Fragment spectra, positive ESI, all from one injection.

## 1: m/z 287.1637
81.0704	44	C6H9+
109.0650	53	C7H9O+
123.1168	121	C9H15+
137.0596	74	C8H9O2+
165.0545	999	C9H9O3+
287.1638	395	precursor
Which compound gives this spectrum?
Composition C18H23O3+; not identified further. Collision energy 27.5.

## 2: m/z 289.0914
85.0289	46	C4H5O2+
123.0441	35
127.0390	999	C6H7O3+
135.0440	62	C8H7O2+
Which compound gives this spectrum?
Composition C12H17O8+; not identified further. Collision energy 27.5.

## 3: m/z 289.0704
95.0496	54	C6H7O+
107.0493	49	C7H7O+
111.0442	57	C6H7O2+
117.0337	34
123.0442	999	C7H7O2+
127.0390	42	C6H7O3+
135.0440	191	C8H7O2+
139.0388	291	C7H7O3+
145.0283	35
149.0232	83	C8H5O3+
151.0388	89	C8H7O3+
163.0389	241	C9H7O3+
187.0386	42	C11H7O3+
215.0702	83	C13H11O3+ (loss of C2H2O3)
243.0648	123	C14H11O4+ (loss of CH2O2)
271.0602	83	C15H11O5+ (loss of H2O)
289.0703	149	precursor
Identity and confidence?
C15H13O6+; most likely C15H12O6 as [M+H]+. No structure assigned. Collision energy 27.5.
Ranked candidates for C15H12O6 [M+H]+: O=C1Cc2c(O)cc(O)cc2OC1c1ccc(O)c(O)c1, p=0.09; 4-(5,7-dihydroxy-2H-chromen-3-yl)benzene-1,2,3-triol, Oc1cc(O)c2c(c1)OCC(c1ccc(O)c(O)c1O)=C2, p=0.05; 2-(2,6-dihydroxyphenyl)-5,7-dihydroxy-4H-chromen-3-one, O=C1Cc2c(O)cc(O)cc2OC1c1c(O)cccc1O, p=0.03; other, p=0.83

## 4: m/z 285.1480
67.0550	31	C5H7+
69.0342	80	C4H5O+
83.0133	38	C4H3O2+
91.0547	30	C7H7+
93.0703	26	C7H9+
95.0860	28	C7H11+
105.0701	85	C8H9+
107.0858	46	C8H11+
109.0651	32	C7H9O+
121.1013	29	C9H13+
133.1012	31	C10H13+
137.0595	33	C8H9O2+
141.0544	30	C7H9O3+
153.0545	41	C8H9O3+
154.0774	27
159.1167	33	C12H15+
165.0546	214	C9H9O3+
169.1011	33	C13H13+
171.0138	46
179.0701	391	C10H11O3+
191.0700	55	C11H11O3+ (loss of C7H10)
197.0962	28	C14H13O+ (loss of C4H8O2)
203.0701	65	C12H11O3+ (loss of C6H10)
228.0777	60
229.0859	39	C14H13O3+ (loss of C4H8)
243.1014	602	C15H15O3+ (loss of C3H6)
257.1169	36	C16H17O3+ (loss of C2H4)
285.1481	999	precursor
Best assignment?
Ion formula probably C18H21O3+. Collision energy 27.5.

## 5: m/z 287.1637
69.0342	62	C4H5O+
81.0705	54	C6H9+
93.0703	38	C7H9+
109.0651	73	C7H9O+
109.1013	32	C8H13+
123.1169	105	C9H15+
137.0596	89	C8H9O2+
153.0545	100	C8H9O3+
165.0546	999	C9H9O3+
166.0579	32
179.0701	394	C10H11O3+
203.0701	51	C12H11O3+ (loss of C6H12)
205.0858	70	C12H13O3+ (loss of C6H10)
231.1013	158	C14H15O3+ (loss of C4H8)
287.1638	899	precursor
Annotation?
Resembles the [M+H]+ spectrum of Cannabidiorcol (C=C(C)C1CCC(C)=CC1c1c(O)cc(C)cc1O, m/z 259.1693); the precursor differs by +CO. So [M+H]+ of C18H22O3. The formula is firmer than the structure. Collision energy 27.5.

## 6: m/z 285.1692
67.0550	200	C5H7+
79.0548	180	C6H7+
81.0341	999	C5H5O+
81.0705	245	C6H9+
83.0498	116	C5H7O+
83.0861	219	C6H11+
91.0547	174	C7H7+
93.0702	129	C7H9+
95.0496	354	C6H7O+
105.0701	200	C8H9+
109.0651	116	C7H9O+
111.0807	148	C7H11O+
119.0856	148	C9H11+
129.0699	103	C10H9+
147.1166	148	C11H15+
157.1010	142	C12H13+
175.1116	168	C12H15O+
193.1223	554	C12H17O2+ (loss of C3H8O3)
201.0543	180
211.1327	103	C12H19O3+ (loss of C3H6O2)
228.0415	122
229.0493	432
239.0329	110
256.0363	142
257.0442	967
260.0315	245
267.1586	180	C15H23O4+ (loss of H2O)
285.1660	122
Annotation?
Composition C15H25O5+; not identified further. Collision energy 27.5.
Ranked candidates for C15H24O5 [M+H]+: O=C(CCCCCCCc1ccco1)OCC(O)CO (in silico), p=0.11; CCC=CCC1C(=O)CCC1CC(=O)OCC(O)CO, p=0.10; other, p=0.79

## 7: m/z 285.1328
67.0549	422	C5H7+
69.0342	594	C4H5O+
79.0547	403	C6H7+
81.0340	368	C5H5O+
81.0704	757	C6H9+
83.0497	540	C5H7O+
85.0288	307	C4H5O2+
91.0546	475	C7H7+
93.0704	419	C7H9+
95.0495	911	C6H7O+
105.0701	808	C8H9+
107.0858	293	C8H11+
109.0650	999	C7H9O+
111.0805	367	C7H11O+
113.0597	390	C6H9O2+
121.0648	352	C8H9O+
137.0594	298	C8H9O2+
157.1012	405	C12H13+
159.1168	319	C12H15+
165.0181	797
175.1118	430	C12H15O+
183.0287	766	C8H7O5+
185.0957	383	C13H13O+
193.1223	352	C12H17O2+ (loss of C2H4O4)
203.1061	546	C13H15O2+ (loss of CH6O4)
221.1172	751	C13H17O3+ (loss of CH2O2 + H2O)
257.0442	461
267.1226	328	C14H19O5+ (loss of H2O)
Annotation?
C14H21O6+; most likely C14H20O6 as [M+H]+. No structure assigned. Collision energy 27.5.

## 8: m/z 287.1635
81.0704	36
109.0650	54	C7H9O+
123.1168	127	C9H15+
137.0595	74	C8H9O2+
165.0544	999	C9H9O3+
287.1636	293	precursor
Which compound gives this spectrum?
Composition C18H23O3+; not identified further. Collision energy 27.5.

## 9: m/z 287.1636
69.0341	45	C4H5O+
81.0704	50	C6H9+
91.0547	32	C7H7+
109.0650	71	C7H9O+
109.1013	33	C8H13+
123.1169	114	C9H15+
137.0596	97	C8H9O2+
153.0545	85	C8H9O3+
165.0545	999	C9H9O3+
179.0701	303	C10H11O3+
203.0700	40	C12H11O3+ (loss of C6H12)
205.0857	59	C12H13O3+ (loss of C6H10)
231.1013	130	C14H15O3+ (loss of C4H8)
287.1637	729	precursor
Best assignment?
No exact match. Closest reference: Cannabidiorcol, C=C(C)C1CCC(C)=CC1c1c(O)cc(C)cc1O ([M+H]+ 259.1693), shifted by +27.9949 (+CO). That gives C18H22O3 ([M+H]+). The formula is firmer than the structure. Collision energy 27.5.

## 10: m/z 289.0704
95.0496	54	C6H7O+
107.0493	49	C7H7O+
111.0442	57	C6H7O2+
117.0337	34
123.0442	999	C7H7O2+
127.0390	42	C6H7O3+
135.0440	191	C8H7O2+
139.0388	291	C7H7O3+
145.0283	35
149.0232	83	C8H5O3+
151.0388	89	C8H7O3+
163.0389	241	C9H7O3+
187.0386	42	C11H7O3+
215.0702	83	C13H11O3+ (loss of C2H2O3)
243.0648	123	C14H11O4+ (loss of CH2O2)
271.0602	83	C15H11O5+ (loss of H2O)
289.0703	149	precursor
What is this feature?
C15H13O6+; most likely C15H12O6 as [M+H]+. No structure assigned. Collision energy 27.5.
Ranked candidates: O=C1Cc2c(O)cc(O)cc2OC1c1ccc(O)c(O)c1 as [M+H]+, p=0.10; Leucocyanidin, Oc1cc(O)c2c(c1)OC(c1ccc(O)c(O)c1)C(O)C2O as [M+H-H2O]+, p=0.06; other, p=0.84

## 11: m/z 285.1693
55.0551	117	C4H7+
57.0343	127	C3H5O+
67.0550	207	C5H7+
79.0549	212	C6H7+
81.0341	999	C5H5O+
81.0705	300	C6H9+
83.0498	102	C5H7O+
83.0861	207	C6H11+
85.0289	211	C4H5O2+
91.0547	227	C7H7+
93.0703	125	C7H9+
95.0495	341	C6H7O+
95.0859	97	C7H11+
105.0702	216	C8H9+
107.0494	91	C7H7O+
111.0807	142	C7H11O+
119.0857	196	C9H11+
121.1014	112	C9H13+
131.0854	95	C10H11+
147.1167	268	C11H15+
157.1009	108	C12H13+
175.1116	162	C12H15O+
193.1223	676	C12H17O2+ (loss of C3H8O3)
211.1327	229	C12H19O3+ (loss of C3H6O2)
229.0493	114
257.0440	293
267.1591	173	C15H23O4+ (loss of H2O)
285.1690	347	precursor
Which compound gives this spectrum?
C15H25O5+; most likely C15H24O5 as [M+H]+. No structure assigned. Collision energy 27.5.
Ranked candidates for C15H24O5 [M+H]+: O=C(CCCCCCCc1ccco1)OCC(O)CO (in silico), p=0.11; CCC=CCC1C(=O)CCC1CC(=O)OCC(O)CO, p=0.10; other, p=0.79

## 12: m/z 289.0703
68.9977	49
95.0497	33	C6H7O+ from *c1ccc(O)cc1
107.0494	736	C7H7O+
111.0442	61	C6H7O2+
121.0285	111	C7H5O2+
123.0440	52	C7H7O2+
135.0440	128	C8H7O2+
139.0387	74	C7H7O3+
149.0232	729	C8H5O3+
153.0181	999	C7H5O4+
167.0338	92	C8H7O4+
169.0650	43	C12H9O+
195.0288	107	C9H7O5+ from *C1Oc2cc(O)cc(O)c2C(=O)C1O
197.0590	66	C13H9O2+ (loss of C2H4O4)
215.0701	682	C13H11O3+ (loss of C2H2O3)
243.0651	660	C14H11O4+ (loss of CH2O2)
271.0598	252	C15H11O5+ (loss of H2O)
289.0705	213	precursor
What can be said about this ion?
[M+H]+ of Dihydrokaempferol (C15H12O6); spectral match. O=C1c2c(O)cc(O)cc2OC(c2ccc(O)cc2)C1O. Collision energy 27.5.

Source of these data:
Species named by the depositors: Hypericum longistylum
MS platform: Q Exactive
Data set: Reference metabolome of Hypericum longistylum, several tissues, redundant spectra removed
